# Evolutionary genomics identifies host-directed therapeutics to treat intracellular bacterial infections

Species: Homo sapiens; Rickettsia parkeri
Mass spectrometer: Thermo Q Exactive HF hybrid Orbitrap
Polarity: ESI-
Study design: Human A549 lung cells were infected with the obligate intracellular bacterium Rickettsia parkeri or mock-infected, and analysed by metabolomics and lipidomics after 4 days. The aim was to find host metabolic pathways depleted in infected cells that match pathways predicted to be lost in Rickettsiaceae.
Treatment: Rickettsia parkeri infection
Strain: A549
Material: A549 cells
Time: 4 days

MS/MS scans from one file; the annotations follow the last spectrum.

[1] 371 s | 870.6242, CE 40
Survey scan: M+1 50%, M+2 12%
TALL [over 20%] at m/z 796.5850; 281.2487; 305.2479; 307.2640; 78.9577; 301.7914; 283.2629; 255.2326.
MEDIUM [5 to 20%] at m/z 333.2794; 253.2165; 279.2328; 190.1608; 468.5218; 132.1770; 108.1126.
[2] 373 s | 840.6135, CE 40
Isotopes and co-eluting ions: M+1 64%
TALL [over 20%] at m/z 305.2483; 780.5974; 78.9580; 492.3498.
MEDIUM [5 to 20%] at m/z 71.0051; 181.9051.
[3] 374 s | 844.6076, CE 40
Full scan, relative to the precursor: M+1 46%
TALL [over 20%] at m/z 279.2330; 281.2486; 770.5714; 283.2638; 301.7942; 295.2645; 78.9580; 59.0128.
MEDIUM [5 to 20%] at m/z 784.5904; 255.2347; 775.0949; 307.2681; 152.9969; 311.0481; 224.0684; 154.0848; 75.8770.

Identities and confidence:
1 (870.6242): Fragments are those of a phosphatidylcholine. Mass fits PC 38:3, C46H86NO8P, as [M+CH3COO]-. Only the total of carbons and double bonds is known.
Peak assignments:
  190.1608 = C13H20N-
  253.2165 = C16H29O2-
  255.2326 = C16H31O2-
  279.2328 = C18H31O2-
  281.2487 = C18H33O2-
  283.2629 = C18H35O2-
  305.2479 = C20H33O2-
  307.2640 = C20H35O2-
  333.2794 = C22H37O2-
  796.5850 = C45H83NO8P-
2 (840.6135): Ion C47H87NO9P-, likely [M+HCOO]- of C46H86NO7P; structure open.
Peak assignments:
  78.9580 = O3P-
  305.2483 = C20H33O2-
3 (844.6076): PC 36:2, C44H84NO8P, [M+CH3COO]-; phosphatidylcholine by its class-specific fragments. Sum composition; the individual chains are not resolved.
Peak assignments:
  78.9580 = O3P-
  224.0684 = C7H15NO5P-
  279.2330 = C18H31O2-
  281.2486 = C18H33O2-
  283.2638 = C18H35O2-
  295.2645 = C19H35O2-
  311.0481 = C17H12O4P-
  770.5714 = C43H81NO8P-
